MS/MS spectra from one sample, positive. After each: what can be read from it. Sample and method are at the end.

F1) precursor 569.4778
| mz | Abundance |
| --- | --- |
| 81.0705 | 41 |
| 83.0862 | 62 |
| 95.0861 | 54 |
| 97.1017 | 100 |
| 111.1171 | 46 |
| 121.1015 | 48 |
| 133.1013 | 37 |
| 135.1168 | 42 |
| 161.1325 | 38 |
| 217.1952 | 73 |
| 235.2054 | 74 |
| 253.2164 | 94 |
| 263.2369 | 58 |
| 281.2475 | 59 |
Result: C34H65O6+ fits the precursor and fragments; [M+H]+ of C34H64O6. Structure not assigned. RT = 7.6 min.
Annotated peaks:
  81.0705 = C6H9+
  83.0862 = C6H11+
  95.0861 = C7H11+
  97.1017 = C7H13+
  111.1171 = C8H15+
  133.1013 = C10H13+
  135.1168 = C10H15+
  161.1325 = C12H17+
  217.1952 = C16H25+
  235.2054 = C16H27O+
  253.2164 = C16H29O2+
  263.2369 = C18H31O+
  281.2475 = C18H33O2+

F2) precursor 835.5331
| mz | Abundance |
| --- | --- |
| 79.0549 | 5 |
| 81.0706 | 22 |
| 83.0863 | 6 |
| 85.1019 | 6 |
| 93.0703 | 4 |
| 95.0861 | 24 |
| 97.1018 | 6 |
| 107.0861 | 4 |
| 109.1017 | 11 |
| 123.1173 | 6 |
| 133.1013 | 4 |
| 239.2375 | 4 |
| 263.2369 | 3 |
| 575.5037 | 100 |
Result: Likely formula C43H79O13P ([M+H]+, ion C43H80O13P+). Class: Glycerophospholipids. Confidence 0.98. RT = 7.7 min.
Annotated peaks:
  79.0549 = C6H7+
  81.0706 = C6H9+
  83.0863 = C6H11+
  85.1019 = C6H13+
  93.0703 = C7H9+
  95.0861 = C7H11+
  97.1018 = C7H13+
  107.0861 = C8H11+
  109.1017 = C8H13+
  123.1173 = C9H15+
  133.1013 = C10H13+
  575.5037 = C37H67O4+

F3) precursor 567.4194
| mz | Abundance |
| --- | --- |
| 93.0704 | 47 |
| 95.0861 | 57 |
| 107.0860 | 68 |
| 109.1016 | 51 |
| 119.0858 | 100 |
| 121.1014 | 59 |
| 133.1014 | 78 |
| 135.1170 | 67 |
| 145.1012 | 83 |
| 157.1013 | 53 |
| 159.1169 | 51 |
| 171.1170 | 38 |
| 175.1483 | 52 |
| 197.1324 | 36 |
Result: Ion formula C40H55O2+; adduct and structure open. Class: Prenol lipids. Confidence 1.00. RT = 7.7 min.
Annotated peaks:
  93.0704 = C7H9+
  95.0861 = C7H11+
  107.0860 = C8H11+
  109.1016 = C8H13+
  119.0858 = C9H11+
  133.1014 = C10H13+
  135.1170 = C10H15+
  145.1012 = C11H13+
  157.1013 = C12H13+
  159.1169 = C12H15+
  171.1170 = C13H15+
  175.1483 = C13H19+
  197.1324 = C15H17+

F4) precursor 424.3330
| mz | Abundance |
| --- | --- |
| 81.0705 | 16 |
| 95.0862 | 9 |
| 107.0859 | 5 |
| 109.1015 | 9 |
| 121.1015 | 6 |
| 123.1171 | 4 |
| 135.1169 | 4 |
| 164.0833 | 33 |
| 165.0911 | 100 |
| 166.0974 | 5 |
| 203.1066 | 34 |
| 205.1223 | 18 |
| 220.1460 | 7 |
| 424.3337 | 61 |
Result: The ion is best explained as C29H44O2+. RT = 8.7 min.
Annotated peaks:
  81.0705 = C6H9+
  95.0862 = C7H11+
  107.0859 = C8H11+
  109.1015 = C8H13+
  123.1171 = C9H15+
  135.1169 = C10H15+
  164.0833 = C10H12O2+•
  165.0911 = C10H13O2+
  203.1066 = C13H15O2+
  205.1223 = C13H17O2+
  424.3337 = C29H44O2+ precursor

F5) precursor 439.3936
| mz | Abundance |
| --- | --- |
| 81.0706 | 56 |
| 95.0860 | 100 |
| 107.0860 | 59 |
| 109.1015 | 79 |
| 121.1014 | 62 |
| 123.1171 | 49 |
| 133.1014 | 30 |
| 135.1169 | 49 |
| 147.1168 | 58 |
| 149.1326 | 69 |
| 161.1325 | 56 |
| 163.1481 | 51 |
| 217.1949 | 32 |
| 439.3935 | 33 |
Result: Level 3: related to the [M+H-H2O]+ ion of Allobetulin, CC1(C)CCC23CCC4(C)C(CCC5C6(C)CCC(O)C(C)(C)C6CCC54C)C2C1OC3, with +CH2 (+14.0157 Da). That gives C31H51O+. Likely change: one more CH2 (methylated form or homolog). The formula is firmer than the structure. RT = 8.7 min.
Annotated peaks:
  81.0706 = C6H9+
  95.0860 = C7H11+
  107.0860 = C8H11+
  109.1015 = C8H13+
  123.1171 = C9H15+
  133.1014 = C10H13+
  135.1169 = C10H15+
  147.1168 = C11H15+
  149.1326 = C11H17+
  161.1325 = C12H17+
  163.1481 = C12H19+
  217.1949 = C16H25+
  439.3935 = C31H51O+ precursor

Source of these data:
Organism or sample type: Mus musculus
Instrument: Q Exactive
Study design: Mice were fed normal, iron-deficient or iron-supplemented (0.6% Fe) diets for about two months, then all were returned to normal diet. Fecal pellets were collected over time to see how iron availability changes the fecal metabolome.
Time: day 0
Extract: methanol-water (4:1)
Health: healthy
Treatment: normal diet (control)
Material: feces
Method: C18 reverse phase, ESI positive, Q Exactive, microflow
Diet phase: returned to normal diet
Project: 09182020 Mouse diet study microflow
Repository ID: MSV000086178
